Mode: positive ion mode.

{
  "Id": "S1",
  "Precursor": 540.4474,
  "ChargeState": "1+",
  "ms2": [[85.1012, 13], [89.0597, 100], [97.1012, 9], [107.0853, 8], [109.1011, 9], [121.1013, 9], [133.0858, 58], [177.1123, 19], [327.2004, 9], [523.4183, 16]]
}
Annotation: C28H62NO8+; most likely C28H58O8 as [M+NH4]+. No structure assigned. Class: Organooxygen compounds. (p = 0.93). Elutes at 681 s.
Candidates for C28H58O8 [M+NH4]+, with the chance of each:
  0.52 CCCCCCCCCCCCCCOCCOCCOCCOCCOCCOCCOCCO
  0.48 not listed
Fragment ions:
  85.1012 = C6H13+
  97.1012 = C7H13+
  107.0853 = C8H11+
  109.1011 = C8H13+
  327.2004 = C14H31O8+

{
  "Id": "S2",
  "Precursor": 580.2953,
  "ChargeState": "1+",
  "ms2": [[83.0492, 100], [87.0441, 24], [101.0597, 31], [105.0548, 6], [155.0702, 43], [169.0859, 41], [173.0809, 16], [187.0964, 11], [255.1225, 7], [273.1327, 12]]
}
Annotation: C26H46NO13+; most likely C26H42O13 as [M+NH4]+. No structure assigned. Class: Carboxylic acids and derivatives. (p = 0.98). Elutes at 549 s.
Fragment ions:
  83.0492 = C5H7O+
  87.0441 = C4H7O2+
  101.0597 = C5H9O2+
  105.0548 = C4H9O3+
  155.0702 = C8H11O3+
  169.0859 = C9H13O3+
  173.0809 = C8H13O4+
  187.0964 = C9H15O4+
  255.1225 = C13H19O5+
  273.1327 = C13H21O6+

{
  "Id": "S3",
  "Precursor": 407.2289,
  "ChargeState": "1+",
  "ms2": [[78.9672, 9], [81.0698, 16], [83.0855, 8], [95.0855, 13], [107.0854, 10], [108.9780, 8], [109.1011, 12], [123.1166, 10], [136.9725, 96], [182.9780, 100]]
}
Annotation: C20H39O4S2+; most likely C20H38O4S2 as [M+H]+. No structure assigned. (p = 0.95). Elutes at 699 s.
Fragment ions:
  78.9672 = CH3S2+
  81.0698 = C6H9+
  83.0855 = C6H11+
  95.0855 = C7H11+
  107.0854 = C8H11+
  108.9780 = C2H5OS2+
  109.1011 = C8H13+
  123.1166 = C9H15+
  136.9725 = C3H5O2S2+
  182.9780 = C4H7O4S2+

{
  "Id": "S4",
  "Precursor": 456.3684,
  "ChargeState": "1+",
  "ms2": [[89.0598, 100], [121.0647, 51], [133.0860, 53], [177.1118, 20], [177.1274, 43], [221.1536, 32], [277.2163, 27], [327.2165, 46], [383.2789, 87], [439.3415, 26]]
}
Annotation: C26H50NO5+; most likely C26H46O5 as [M+NH4]+. No structure assigned. (p = 0.93). Elutes at 663 s.
Fragment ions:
  121.0647 = C8H9O+
  177.1274 = C12H17O+
  221.1536 = C14H21O2+
  327.2165 = C18H31O5+
  383.2789 = C22H39O5+ loss of C4H11N
  439.3415 = C26H47O5+ loss of NH3

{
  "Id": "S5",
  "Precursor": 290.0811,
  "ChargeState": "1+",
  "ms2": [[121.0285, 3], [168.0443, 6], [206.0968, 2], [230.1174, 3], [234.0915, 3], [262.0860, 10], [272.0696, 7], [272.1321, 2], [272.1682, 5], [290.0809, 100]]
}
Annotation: Ion formula C18H12NO3+; adduct and structure open. (p = 0.97). Elutes at 471 s.
Fragment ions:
  121.0285 = C7H5O2+
  168.0443 = C11H6NO+
  206.0968 = C15H12N+ loss of C3O3
  234.0915 = C16H12NO+ loss of C2O2
  262.0860 = C17H12NO2+ loss of CO
  272.0696 = C18H10NO2+ loss of H2O
  290.0809 = precursor

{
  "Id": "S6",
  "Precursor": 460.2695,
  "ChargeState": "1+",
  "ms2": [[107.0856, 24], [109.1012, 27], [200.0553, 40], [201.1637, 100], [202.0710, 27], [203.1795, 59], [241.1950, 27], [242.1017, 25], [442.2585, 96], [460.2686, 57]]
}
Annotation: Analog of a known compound (CC=C(C)C1C=CC2CC(C)CC(C)C2C1C(O)=C1C(=O)NC(CC(C)(O)C(=O)O)C1=O); mass difference +14.0157, +CH2. So [M+H]+ of C26H37NO6. The link is tentative. Elutes at 649 s.
Fragment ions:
  107.0856 = C8H11+
  109.1012 = C8H13+
  200.0553 = C8H10NO5+
  201.1637 = C15H21+
  202.0710 = C8H12NO5+
  203.1795 = C15H23+
  241.1950 = C18H25+
  242.1017 = C11H16NO5+
  442.2585 = C26H36NO5+ loss of H2O
  460.2686 = precursor

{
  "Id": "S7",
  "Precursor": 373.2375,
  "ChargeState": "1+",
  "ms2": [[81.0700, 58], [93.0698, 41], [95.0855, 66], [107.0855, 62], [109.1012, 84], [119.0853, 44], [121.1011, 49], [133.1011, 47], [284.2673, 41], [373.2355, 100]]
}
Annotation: Level 3: related to the [M+H]+ ion of 7-ethenyl-1,4a,7-trimethyl-6-oxo-2,3,4,8,8a,9,10,10a-octahydrophenanthrene-1-carboxylic acid, C=CC1(C)CC2CCC3C(C)(C(=O)O)CCCC3(C)C2=CC1=O, with +C3H4O (+56.0262 Da). Likely C23H32O4, observed as [M+H]+. The link is tentative. Elutes at 638 s.
Fragment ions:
  81.0700 = C6H9+
  93.0698 = C7H9+
  95.0855 = C7H11+
  107.0855 = C8H11+
  109.1012 = C8H13+
  119.0853 = C9H11+
  373.2355 = precursor

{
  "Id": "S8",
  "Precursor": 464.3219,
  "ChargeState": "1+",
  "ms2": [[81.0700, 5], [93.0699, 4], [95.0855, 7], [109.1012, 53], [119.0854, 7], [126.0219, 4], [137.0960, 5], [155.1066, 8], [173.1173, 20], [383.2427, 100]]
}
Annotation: C23H46NO8+; most likely C23H42O8 as [M+NH4]+. No structure assigned. (p = 0.96). Elutes at 596 s.
Fragment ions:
  81.0700 = C6H9+
  95.0855 = C7H11+
  109.1012 = C8H13+
  119.0854 = C9H11+
  137.0960 = C9H13O+
  155.1066 = C9H15O2+
  173.1173 = C9H17O3+
  383.2427 = C21H35O6+ loss of C2H11NO2

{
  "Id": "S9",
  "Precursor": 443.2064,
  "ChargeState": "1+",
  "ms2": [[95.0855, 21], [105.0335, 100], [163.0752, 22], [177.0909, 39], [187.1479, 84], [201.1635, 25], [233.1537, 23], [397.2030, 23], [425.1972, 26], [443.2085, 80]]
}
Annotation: Ion formula C25H31O7+; adduct and structure open. (p = 0.95). Elutes at 429 s.
Fragment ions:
  95.0855 = C7H11+
  105.0335 = C7H5O+
  163.0752 = C10H11O2+
  177.0909 = C11H13O2+
  187.1479 = C14H19+
  201.1635 = C15H21+
  233.1537 = C15H21O2+
  443.2085 = precursor

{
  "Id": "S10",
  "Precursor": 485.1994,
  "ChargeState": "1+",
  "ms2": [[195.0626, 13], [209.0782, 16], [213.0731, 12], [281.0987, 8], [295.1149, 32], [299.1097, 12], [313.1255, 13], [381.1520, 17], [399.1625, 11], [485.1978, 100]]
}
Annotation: C21H34NaO11+; most likely C21H34O11 as [M+Na]+. No structure assigned. (p = 0.98). Elutes at 471 s.
Candidates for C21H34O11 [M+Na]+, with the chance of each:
  0.13 COC(=O)CC(C)OC(=O)CC(C)OC(=O)CC(C)OC(=O)CC(C)OC(=O)CC(C)O (in silico)
  0.87 not listed
Fragment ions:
  195.0626 = C8H12NaO4+
  209.0782 = C9H14NaO4+
  213.0731 = C8H14NaO5+
  281.0987 = C12H18NaO6+
  295.1149 = C13H20NaO6+
  299.1097 = C12H20NaO7+
  313.1255 = C13H22NaO7+
  381.1520 = C17H26NaO8+
  399.1625 = C17H28NaO9+ loss of C4H6O2
  485.1978 = precursor

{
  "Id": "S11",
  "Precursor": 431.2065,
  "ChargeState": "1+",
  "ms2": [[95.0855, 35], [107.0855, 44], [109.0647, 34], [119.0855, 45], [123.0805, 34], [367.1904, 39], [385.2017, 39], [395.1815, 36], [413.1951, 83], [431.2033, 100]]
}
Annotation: Unknown. Elutes at 449 s.

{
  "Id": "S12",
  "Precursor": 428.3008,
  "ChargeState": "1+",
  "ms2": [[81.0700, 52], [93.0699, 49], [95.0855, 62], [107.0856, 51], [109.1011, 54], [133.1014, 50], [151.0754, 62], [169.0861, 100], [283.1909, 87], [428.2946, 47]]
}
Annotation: Ion formula C23H42NO6+; adduct and structure open. (p = 0.99). Elutes at 617 s.
Fragment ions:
  81.0700 = C6H9+
  93.0699 = C7H9+
  95.0855 = C7H11+
  107.0856 = C8H11+
  109.1011 = C8H13+
  151.0754 = C9H11O2+
  169.0861 = C9H13O3+
  283.1909 = C16H27O4+

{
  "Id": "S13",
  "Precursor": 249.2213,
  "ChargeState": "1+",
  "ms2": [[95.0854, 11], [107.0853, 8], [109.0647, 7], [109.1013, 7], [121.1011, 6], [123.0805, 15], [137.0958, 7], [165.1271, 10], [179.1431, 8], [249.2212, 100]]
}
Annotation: C17H29O+; most likely C17H28O as [M+H]+. No structure assigned. (p = 0.80). Elutes at 664 s.
Fragment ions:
  95.0854 = C7H11+
  107.0853 = C8H11+
  109.0647 = C7H9O+
  109.1013 = C8H13+
  137.0958 = C9H13O+
  165.1271 = C11H17O+ loss of C6H12
  179.1431 = C12H19O+ loss of C5H10
  249.2212 = precursor

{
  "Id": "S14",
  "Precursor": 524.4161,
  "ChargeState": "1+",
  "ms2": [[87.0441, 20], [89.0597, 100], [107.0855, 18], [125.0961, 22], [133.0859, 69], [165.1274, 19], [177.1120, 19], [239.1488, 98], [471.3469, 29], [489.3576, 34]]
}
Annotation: C27H58NO8+; most likely C27H54O8 as [M+NH4]+. No structure assigned. (p = 0.92). Elutes at 688 s.
Fragment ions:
  87.0441 = C4H7O2+
  107.0855 = C8H11+
  125.0961 = C8H13O+
  165.1274 = C11H17O+
  239.1488 = C10H23O6+

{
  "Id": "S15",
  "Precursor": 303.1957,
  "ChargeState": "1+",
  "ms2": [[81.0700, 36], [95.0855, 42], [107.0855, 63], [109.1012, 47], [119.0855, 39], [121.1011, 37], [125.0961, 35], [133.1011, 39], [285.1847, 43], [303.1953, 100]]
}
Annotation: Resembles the [M+H-H2O]+ spectrum of 7-hydroxy-10-(hydroxymethyl)-4,8,11,15-tetramethylbicyclo[11.2.0]pentadeca-4,8,14-trien-6-one (CC1=CC(=O)C(O)C(C)=CC(CO)C(C)CC2C=C(C)C2CC1, m/z 301.2162); the precursor differs by +O -CH2. That gives C19H27O3+. Treat the relationship as a lead only. Elutes at 571 s.
Fragment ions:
  81.0700 = C6H9+
  95.0855 = C7H11+
  107.0855 = C8H11+
  109.1012 = C8H13+
  119.0855 = C9H11+
  125.0961 = C8H13O+
  285.1847 = C19H25O2+ loss of H2O
  303.1953 = precursor

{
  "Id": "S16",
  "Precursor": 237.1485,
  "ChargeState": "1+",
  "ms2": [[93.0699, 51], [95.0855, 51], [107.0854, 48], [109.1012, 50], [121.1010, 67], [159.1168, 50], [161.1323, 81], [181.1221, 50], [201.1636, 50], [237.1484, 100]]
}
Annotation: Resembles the [M+H]+ spectrum of 6-Oxocativic acid (CC1=CC(=O)C2C(C)(C)CCCC2(C)C1CCC(C)CC(=O)O, m/z 321.2424); the precursor differs by -C6H12. Formula C14H20O3, [M+H]+. The scaffold is a hypothesis. Elutes at 600 s.
Fragment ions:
  93.0699 = C7H9+
  95.0855 = C7H11+
  107.0854 = C8H11+
  109.1012 = C8H13+
  159.1168 = C12H15+ loss of C2H6O3
  161.1323 = C12H17+ loss of C2H4O3
  237.1484 = precursor

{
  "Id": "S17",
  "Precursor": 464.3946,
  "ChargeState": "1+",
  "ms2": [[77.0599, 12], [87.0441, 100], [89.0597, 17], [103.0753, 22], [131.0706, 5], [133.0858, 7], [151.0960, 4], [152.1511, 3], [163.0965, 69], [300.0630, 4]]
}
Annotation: Ion formula probably C25H54NO6+. (p = 0.69). Elutes at 719 s.
Fragment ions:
  77.0599 = C3H9O2+
  87.0441 = C4H7O2+
  103.0753 = C5H11O2+
  131.0706 = C6H11O3+
  163.0965 = C7H15O4+

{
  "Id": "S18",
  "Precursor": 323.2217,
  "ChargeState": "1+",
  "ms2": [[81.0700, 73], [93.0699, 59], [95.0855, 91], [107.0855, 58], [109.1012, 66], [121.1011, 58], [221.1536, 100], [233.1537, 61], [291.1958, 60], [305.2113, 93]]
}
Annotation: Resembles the [M+H-H2O]+ spectrum of FA 18:3;O2 (m/z 293.2111); the precursor differs by +CH2O. That gives C19H31O4+. Treat the relationship as a lead only. Elutes at 622 s.
Fragment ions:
  81.0700 = C6H9+
  93.0699 = C7H9+
  95.0855 = C7H11+
  107.0855 = C8H11+
  109.1012 = C8H13+
  305.2113 = C19H29O3+ loss of H2O

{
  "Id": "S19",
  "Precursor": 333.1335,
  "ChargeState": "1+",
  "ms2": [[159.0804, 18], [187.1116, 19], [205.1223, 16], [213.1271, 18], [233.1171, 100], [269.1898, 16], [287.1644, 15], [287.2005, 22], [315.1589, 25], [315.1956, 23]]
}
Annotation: Ion formula probably C18H21O6+. (p = 0.77). Elutes at 436 s.
Fragment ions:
  159.0804 = C11H11O+
  187.1116 = C13H15O+
  205.1223 = C13H17O2+
  213.1271 = C15H17O+
  233.1171 = C14H17O3+

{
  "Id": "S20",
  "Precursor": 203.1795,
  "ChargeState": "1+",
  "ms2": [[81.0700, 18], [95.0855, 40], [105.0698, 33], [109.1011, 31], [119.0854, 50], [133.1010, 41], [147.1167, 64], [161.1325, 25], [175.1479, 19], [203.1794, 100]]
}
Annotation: Ion formula C15H23+; adduct and structure open. (p = 1.00). Elutes at 636 s.
Fragment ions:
  81.0700 = C6H9+
  95.0855 = C7H11+
  105.0698 = C8H9+ loss of C7H14
  109.1011 = C8H13+ loss of C7H10
  119.0854 = C9H11+ loss of C6H12
  147.1167 = C11H15+ loss of C4H8
  161.1325 = C12H17+ loss of C3H6
  175.1479 = C13H19+ loss of C2H4
  203.1794 = precursor

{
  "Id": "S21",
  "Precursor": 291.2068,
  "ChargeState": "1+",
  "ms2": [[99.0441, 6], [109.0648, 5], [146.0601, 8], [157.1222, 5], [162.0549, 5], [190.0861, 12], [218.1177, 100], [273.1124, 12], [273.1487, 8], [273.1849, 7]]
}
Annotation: Ion formula C17H27N2O2+; adduct and structure open. (p = 0.94). Elutes at 443 s.
Fragment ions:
  99.0441 = C5H7O2+
  109.0648 = C7H9O+
  146.0601 = C9H8NO+
  157.1222 = C9H17O2+
  162.0549 = C9H8NO2+
  190.0861 = C11H12NO2+
  218.1177 = C13H16NO2+ loss of C4H11N

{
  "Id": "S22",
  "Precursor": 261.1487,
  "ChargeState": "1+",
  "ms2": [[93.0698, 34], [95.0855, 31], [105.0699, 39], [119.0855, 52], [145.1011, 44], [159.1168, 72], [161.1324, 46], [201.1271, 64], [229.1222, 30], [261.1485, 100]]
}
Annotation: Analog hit: 7alpha-Hydroxydehydrocostus lactone | C=C1CCC2(O)C(=C)C(=O)OC2C2C(=C)CCC12 | [M+H]+ | delta +14.0157 | +CH2. Formula C16H20O3, [M+H]+. The formula is firmer than the structure. Elutes at 581 s.
Fragment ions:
  93.0698 = C7H9+
  95.0855 = C7H11+
  105.0699 = C8H9+
  119.0855 = C9H11+
  145.1011 = C11H13+
  159.1168 = C12H15+
  161.1324 = C12H17+
  201.1271 = C14H17O+ loss of C2H4O2
  229.1222 = C15H17O2+ loss of CH4O
  261.1485 = precursor

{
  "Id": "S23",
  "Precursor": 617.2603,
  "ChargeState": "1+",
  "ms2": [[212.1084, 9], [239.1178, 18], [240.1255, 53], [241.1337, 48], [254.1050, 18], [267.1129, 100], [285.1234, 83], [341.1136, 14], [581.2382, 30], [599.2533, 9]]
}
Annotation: C33H37N4O8+; most likely C33H36N4O8 as [M+H]+. No structure assigned. (p = 0.92). Elutes at 479 s.
Fragment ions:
  239.1178 = C15H15N2O+
  240.1255 = C15H16N2O+•
  241.1337 = C15H17N2O+
  254.1050 = C15H14N2O2+•
  267.1129 = C16H15N2O2+
  285.1234 = C16H17N2O3+
  341.1136 = C18H17N2O5+
  581.2382 = C33H33N4O6+ loss of 2 H2O

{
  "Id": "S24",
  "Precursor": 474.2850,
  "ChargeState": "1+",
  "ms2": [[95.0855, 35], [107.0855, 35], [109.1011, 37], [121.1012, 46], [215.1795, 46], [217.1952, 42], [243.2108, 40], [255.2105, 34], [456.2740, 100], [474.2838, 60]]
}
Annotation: Ion formula C27H40NO6+; adduct and structure open. (p = 0.99). Elutes at 657 s.
Fragment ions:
  95.0855 = C7H11+
  107.0855 = C8H11+
  109.1011 = C8H13+
  215.1795 = C16H23+
  217.1952 = C16H25+
  243.2108 = C18H27+
  255.2105 = C19H27+
  456.2740 = C27H38NO5+ loss of H2O
  474.2838 = precursor

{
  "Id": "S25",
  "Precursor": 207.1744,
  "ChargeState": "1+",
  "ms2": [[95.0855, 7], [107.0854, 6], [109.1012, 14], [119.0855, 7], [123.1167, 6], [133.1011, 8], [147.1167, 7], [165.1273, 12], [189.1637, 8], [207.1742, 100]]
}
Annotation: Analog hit: b-Caryophyllene oxide | C=C1CCC2OC2(C)CCC2C1CC2(C)C | [M+H]+ | delta -14.0157 | -CH2. So [M+H]+ of C14H22O. Probably one CH2 fewer (demethylated form or lower homolog); the site is not known. The formula is firmer than the structure. Elutes at 621 s.
Fragment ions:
  95.0855 = C7H11+
  107.0854 = C8H11+
  109.1012 = C8H13+ loss of C6H10O
  119.0855 = C9H11+ loss of C5H12O
  123.1167 = C9H15+ loss of C5H8O
  147.1167 = C11H15+ loss of C3H8O
  165.1273 = C11H17O+ loss of C3H6
  189.1637 = C14H21+ loss of H2O
  207.1742 = precursor

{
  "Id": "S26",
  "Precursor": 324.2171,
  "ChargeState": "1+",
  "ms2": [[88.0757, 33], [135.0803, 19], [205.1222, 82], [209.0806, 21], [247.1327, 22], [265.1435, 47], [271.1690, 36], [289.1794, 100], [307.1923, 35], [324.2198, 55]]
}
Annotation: Not annotated. Elutes at 509 s.

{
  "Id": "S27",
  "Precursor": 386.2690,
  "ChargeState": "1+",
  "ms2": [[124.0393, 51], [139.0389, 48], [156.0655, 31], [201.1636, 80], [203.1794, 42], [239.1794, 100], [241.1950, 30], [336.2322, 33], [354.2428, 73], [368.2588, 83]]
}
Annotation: Ion formula C24H36NO3+; adduct and structure open. (p = 0.99). Elutes at 652 s.
Candidates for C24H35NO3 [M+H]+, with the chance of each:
  0.17 Ascosalipyrrolidinone B, CC=C(C)C1C(C)=CC2CC(C)CC(C)C2C1C(=O)C1=CC(C)(OC)NC1=O
  0.04 CC=C(C)C1C(C)=CC2(C)CC(C)CCC2C1C(=O)C1=CC(C)(OC)NC1=O (in silico)
  0.79 not listed
Fragment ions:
  124.0393 = C6H6NO2+
  139.0389 = C7H7O3+
  156.0655 = C7H10NO3+
  201.1636 = C15H21+
  203.1794 = C15H23+
  239.1794 = C18H23+
  241.1950 = C18H25+
  336.2322 = C23H30NO+ loss of CH6O2
  354.2428 = C23H32NO2+ loss of CH4O
  368.2588 = C24H34NO2+ loss of H2O

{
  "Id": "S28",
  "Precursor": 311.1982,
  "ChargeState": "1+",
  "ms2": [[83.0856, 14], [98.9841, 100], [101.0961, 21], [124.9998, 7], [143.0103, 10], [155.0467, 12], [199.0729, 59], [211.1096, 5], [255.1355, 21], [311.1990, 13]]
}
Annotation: C14H32O5P+; most likely C14H31O5P as [M+H]+. No structure assigned. (p = 0.93). Elutes at 618 s.
Candidates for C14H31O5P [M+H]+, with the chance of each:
  0.21 CCCCOCCOP(=O)(OCCCC)OCCCC (in silico)
  0.79 not listed
Fragment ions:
  83.0856 = C6H11+
  98.9841 = H4O4P+
  101.0961 = C6H13O+
  124.9998 = C2H6O4P+
  143.0103 = C2H8O5P+
  155.0467 = C4H12O4P+
  199.0729 = C6H16O5P+
  211.1096 = C8H20O4P+
  255.1355 = C10H24O5P+ loss of C4H8
  311.1990 = precursor

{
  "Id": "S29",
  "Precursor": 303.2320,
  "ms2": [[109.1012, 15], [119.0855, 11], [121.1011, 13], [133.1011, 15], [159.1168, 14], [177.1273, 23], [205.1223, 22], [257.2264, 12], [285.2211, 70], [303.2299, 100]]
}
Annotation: No confident match or formula. Elutes at 645 s.

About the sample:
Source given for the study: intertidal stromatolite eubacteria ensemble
Instrument: Q Exactive
Preparation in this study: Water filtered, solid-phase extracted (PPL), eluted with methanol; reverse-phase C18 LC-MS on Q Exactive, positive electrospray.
Sample metadata: material: pool water (dissolved organic matter); method: C18 reverse phase, positive ESI, Q Exactive; setting: stromatolite barrage pool; site: S5
Dataset: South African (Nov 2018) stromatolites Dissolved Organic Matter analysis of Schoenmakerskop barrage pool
